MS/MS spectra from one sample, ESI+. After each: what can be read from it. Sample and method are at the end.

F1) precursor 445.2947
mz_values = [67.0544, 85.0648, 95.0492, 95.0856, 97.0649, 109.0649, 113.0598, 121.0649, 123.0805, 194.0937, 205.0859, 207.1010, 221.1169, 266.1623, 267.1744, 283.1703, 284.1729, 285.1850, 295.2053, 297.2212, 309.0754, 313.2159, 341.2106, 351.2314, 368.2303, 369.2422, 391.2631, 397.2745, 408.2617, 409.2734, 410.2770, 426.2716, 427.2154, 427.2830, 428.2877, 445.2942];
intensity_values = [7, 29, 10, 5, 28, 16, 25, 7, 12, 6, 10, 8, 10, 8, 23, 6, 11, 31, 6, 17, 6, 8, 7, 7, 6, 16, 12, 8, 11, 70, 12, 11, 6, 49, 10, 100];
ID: Ion formula C27H41O5+; adduct and structure open. (p = 1.00). RT = 288 s.
Peak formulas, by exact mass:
  m/z 67.0544 C5H7+
  m/z 85.0648 C5H9O+
  m/z 95.0492 C6H7O+
  m/z 95.0856 C7H11+
  m/z 97.0649 C6H9O+
  m/z 109.0649 C7H9O+
  m/z 113.0598 C6H9O2+
  m/z 121.0649 C8H9O+
  m/z 123.0805 C8H11O+
  m/z 205.0859 C12H13O3+
  m/z 207.1010 C12H15O3+
  m/z 221.1169 C13H17O3+
  m/z 267.1744 C19H23O+
  m/z 283.1703 C19H23O2+
  m/z 285.1850 C19H25O2+
  m/z 295.2053 C21H27O+
  m/z 297.2212 C21H29O+
  m/z 313.2159 C21H29O2+
  m/z 341.2106 C22H29O3+
  m/z 351.2314 C24H31O2+ (loss of C3H10O3)
  m/z 369.2422 C24H33O3+ (loss of C3H8O2)
  m/z 391.2631 C27H35O2+ (loss of 3 H2O)
  m/z 397.2745 C26H37O3+ (loss of CH4O2)
  m/z 409.2734 C27H37O3+ (loss of 2 H2O)
  m/z 427.2830 C27H39O4+ (loss of H2O)
  m/z 445.2942 C27H41O5+ precursor

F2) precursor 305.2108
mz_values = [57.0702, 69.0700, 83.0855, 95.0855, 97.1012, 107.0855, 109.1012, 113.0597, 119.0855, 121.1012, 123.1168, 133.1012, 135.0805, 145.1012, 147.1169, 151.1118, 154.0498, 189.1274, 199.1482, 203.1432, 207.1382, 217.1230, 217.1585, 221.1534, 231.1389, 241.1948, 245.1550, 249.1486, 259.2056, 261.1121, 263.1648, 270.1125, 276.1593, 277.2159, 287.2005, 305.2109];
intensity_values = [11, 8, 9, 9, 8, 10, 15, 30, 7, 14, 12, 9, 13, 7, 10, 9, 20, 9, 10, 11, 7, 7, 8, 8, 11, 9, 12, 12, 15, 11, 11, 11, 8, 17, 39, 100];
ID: Ion formula C19H29O3+; adduct and structure open. (p = 0.99). RT = 284 s.
Peak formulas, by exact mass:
  m/z 57.0702 C4H9+
  m/z 69.0700 C5H9+
  m/z 83.0855 C6H11+
  m/z 95.0855 C7H11+
  m/z 97.1012 C7H13+
  m/z 107.0855 C8H11+
  m/z 109.1012 C8H13+
  m/z 113.0597 C6H9O2+
  m/z 119.0855 C9H11+
  m/z 121.1012 C9H13+
  m/z 123.1168 C9H15+
  m/z 133.1012 C10H13+
  m/z 135.0805 C9H11O+
  m/z 145.1012 C11H13+
  m/z 147.1169 C11H15+
  m/z 151.1118 C10H15O+
  m/z 189.1274 C13H17O+
  m/z 199.1482 C15H19+
  m/z 203.1432 C14H19O+
  m/z 207.1382 C13H19O2+ (loss of C6H10O)
  m/z 217.1230 C14H17O2+ (loss of C5H12O)
  m/z 217.1585 C15H21O+ (loss of C4H8O2)
  m/z 221.1534 C14H21O2+ (loss of C5H8O)
  m/z 231.1389 C15H19O2+ (loss of C4H10O)
  m/z 241.1948 C18H25+ (loss of CH2O2 + H2O)
  m/z 249.1486 C15H21O3+ (loss of C4H8)
  m/z 259.2056 C18H27O+ (loss of CH2O2)
  m/z 263.1648 C16H23O3+ (loss of C3H6)
  m/z 277.2159 C18H29O2+ (loss of CO)
  m/z 287.2005 C19H27O2+ (loss of H2O)
  m/z 305.2109 C19H29O3+ precursor

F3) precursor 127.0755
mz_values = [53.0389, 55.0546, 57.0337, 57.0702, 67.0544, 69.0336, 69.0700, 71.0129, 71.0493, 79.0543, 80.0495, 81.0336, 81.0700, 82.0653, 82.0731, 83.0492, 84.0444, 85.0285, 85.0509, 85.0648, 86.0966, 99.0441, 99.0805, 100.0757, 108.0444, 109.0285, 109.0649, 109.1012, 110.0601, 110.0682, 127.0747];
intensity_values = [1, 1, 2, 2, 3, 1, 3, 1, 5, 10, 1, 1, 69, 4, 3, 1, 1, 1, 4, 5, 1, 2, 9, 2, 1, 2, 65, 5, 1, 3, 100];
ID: Ion formula C7H11O2+; adduct and structure open. (p = 1.00). RT = 287 s.
Peak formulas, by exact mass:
  m/z 71.0493 C4H7O+ (loss of C3H4O)
  m/z 79.0543 C6H7+ (loss of CH4O2)
  m/z 81.0700 C6H9+ (loss of CH2O2)
  m/z 85.0648 C5H9O+ (loss of C2H2O)
  m/z 99.0805 C6H11O+ (loss of CO)
  m/z 109.0649 C7H9O+ (loss of H2O)
  m/z 127.0747 C7H11O2+ precursor

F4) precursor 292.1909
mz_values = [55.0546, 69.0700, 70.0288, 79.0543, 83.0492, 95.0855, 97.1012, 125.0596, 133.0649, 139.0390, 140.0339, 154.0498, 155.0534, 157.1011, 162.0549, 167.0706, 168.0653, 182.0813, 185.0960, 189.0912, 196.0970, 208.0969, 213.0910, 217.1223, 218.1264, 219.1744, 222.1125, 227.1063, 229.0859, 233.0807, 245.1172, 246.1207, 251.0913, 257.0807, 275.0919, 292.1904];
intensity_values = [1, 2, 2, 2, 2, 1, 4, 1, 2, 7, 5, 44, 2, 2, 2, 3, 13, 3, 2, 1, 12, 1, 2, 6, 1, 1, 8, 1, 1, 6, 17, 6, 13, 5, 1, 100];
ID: Likely formula C17H25NO3 ([M+H]+, ion C17H26NO3+). (p = 0.90). RT = 295 s.
Peak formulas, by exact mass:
  m/z 69.0700 C5H9+
  m/z 79.0543 C6H7+
  m/z 83.0492 C5H7O+
  m/z 97.1012 C7H13+
  m/z 133.0649 C9H9O+
  m/z 139.0390 C7H7O3+
  m/z 140.0339 C6H6NO3+
  m/z 154.0498 C7H8NO3+
  m/z 162.0549 C9H8NO2+
  m/z 167.0706 C9H11O3+
  m/z 168.0653 C8H10NO3+
  m/z 182.0813 C9H12NO3+
  m/z 196.0970 C10H14NO3+ (loss of C7H12)
  m/z 217.1223 C14H17O2+ (loss of C3H9NO)
  m/z 222.1125 C12H16NO3+ (loss of C5H10)
  m/z 292.1904 C17H26NO3+ precursor
Ranked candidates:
  COn1ccc(O)c(C2C(C)CC(C)CC(C)(O)C2C)c1=O as [M+H-H2O]+ (0.11)
  Fusaricide, CCC1Oc2ccn(O)c(=O)c2C2C(C)CC(C)CC12C as [M+H]+ (0.08)
  C=CC1(C)CC(C)CC(C)C1c1c(O)ccn(OC)c1=O as [M+H]+ (in silico) (0.05)
  not listed (0.76)

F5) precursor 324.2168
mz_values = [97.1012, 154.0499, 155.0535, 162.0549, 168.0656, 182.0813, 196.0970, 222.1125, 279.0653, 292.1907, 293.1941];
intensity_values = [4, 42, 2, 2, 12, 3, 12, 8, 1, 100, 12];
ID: Likely formula C18H29NO4 ([M+H]+, ion C18H30NO4+). (p = 0.99). RT = 287 s.
Peak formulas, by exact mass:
  m/z 97.1012 C7H13+
  m/z 154.0499 C7H8NO3+
  m/z 168.0656 C8H10NO3+
  m/z 196.0970 C10H14NO3+
  m/z 222.1125 C12H16NO3+
  m/z 292.1907 C17H26NO3+ (loss of CH4O)

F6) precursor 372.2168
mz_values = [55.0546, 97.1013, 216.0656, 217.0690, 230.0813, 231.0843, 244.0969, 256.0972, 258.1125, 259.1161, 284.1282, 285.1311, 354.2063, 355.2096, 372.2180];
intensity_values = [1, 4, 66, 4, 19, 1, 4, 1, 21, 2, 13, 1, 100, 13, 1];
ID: Ion formula C22H30NO4+; adduct and structure open. Likely class: Pyridines and derivatives. (p = 1.00). RT = 291 s.
Peak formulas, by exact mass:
  m/z 216.0656 C12H10NO3+
  m/z 230.0813 C13H12NO3+
  m/z 258.1125 C15H16NO3+
  m/z 284.1282 C17H18NO3+ (loss of C5H12O)
  m/z 354.2063 C22H28NO3+ (loss of H2O)
  m/z 372.2180 C22H30NO4+ precursor

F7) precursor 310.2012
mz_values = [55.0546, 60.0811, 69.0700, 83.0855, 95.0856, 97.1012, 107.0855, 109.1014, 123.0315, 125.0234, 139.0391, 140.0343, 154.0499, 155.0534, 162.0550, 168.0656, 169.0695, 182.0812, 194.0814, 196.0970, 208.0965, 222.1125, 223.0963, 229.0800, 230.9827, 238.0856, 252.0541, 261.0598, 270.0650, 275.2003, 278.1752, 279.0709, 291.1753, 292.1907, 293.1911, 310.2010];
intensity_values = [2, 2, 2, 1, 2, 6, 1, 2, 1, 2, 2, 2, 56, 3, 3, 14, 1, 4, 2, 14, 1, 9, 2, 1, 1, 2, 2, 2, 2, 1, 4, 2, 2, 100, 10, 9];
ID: Likely formula C17H27NO4 ([M+H]+, ion C17H28NO4+). (p = 0.98). RT = 295 s.
Peak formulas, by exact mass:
  m/z 97.1012 C7H13+
  m/z 154.0499 C7H8NO3+
  m/z 168.0656 C8H10NO3+
  m/z 196.0970 C10H14NO3+
  m/z 222.1125 C12H16NO3+ (loss of C5H12O)
  m/z 278.1752 C16H24NO3+ (loss of CH4O)
  m/z 292.1907 C17H26NO3+ (loss of H2O)
  m/z 310.2010 C17H28NO4+ precursor
Ranked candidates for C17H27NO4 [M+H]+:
  COn1ccc(O)c(C2C(C)CC(C)CC(C)(O)C2C)c1=O (0.49)
  CCC1C(c2c(O)ccn(O)c2=O)C(C)CC(C)CC1(C)O (in silico) (0.03)
  not listed (0.48)

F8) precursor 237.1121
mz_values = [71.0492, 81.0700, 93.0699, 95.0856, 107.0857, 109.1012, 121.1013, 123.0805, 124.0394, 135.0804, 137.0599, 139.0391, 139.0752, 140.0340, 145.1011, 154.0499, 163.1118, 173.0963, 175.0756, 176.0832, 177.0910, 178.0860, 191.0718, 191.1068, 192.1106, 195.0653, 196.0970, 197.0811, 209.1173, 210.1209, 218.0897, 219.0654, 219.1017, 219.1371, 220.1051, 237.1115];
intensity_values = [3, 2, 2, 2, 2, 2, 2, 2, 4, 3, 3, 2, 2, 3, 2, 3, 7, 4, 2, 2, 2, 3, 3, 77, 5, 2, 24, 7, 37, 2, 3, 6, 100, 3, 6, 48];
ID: Likely formula C13H16O4 ([M+H]+, ion C13H17O4+). (p = 0.88). RT = 287 s.
Peak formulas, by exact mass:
  m/z 163.1118 C11H15O+ (loss of C2H2O3)
  m/z 173.0963 C12H13O+ (loss of CH2O2 + H2O)
  m/z 191.1068 C12H15O2+ (loss of CH2O2)
  m/z 197.0811 C10H13O4+ (loss of C3H4)
  m/z 209.1173 C12H17O3+ (loss of CO)
  m/z 219.1017 C13H15O3+ (loss of H2O)
  m/z 237.1115 C13H17O4+ precursor

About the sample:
Organism listed for the study: Alternaria
Acquired on: Q Exactive
Study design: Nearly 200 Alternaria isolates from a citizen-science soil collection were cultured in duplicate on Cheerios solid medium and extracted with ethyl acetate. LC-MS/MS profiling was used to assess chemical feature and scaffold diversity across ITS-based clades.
Material: fungal culture extract
Time: 3 weeks
Method: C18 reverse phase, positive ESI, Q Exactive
Extract: ethyl acetate
Project: Chemical and Genetic Fungal Diversity
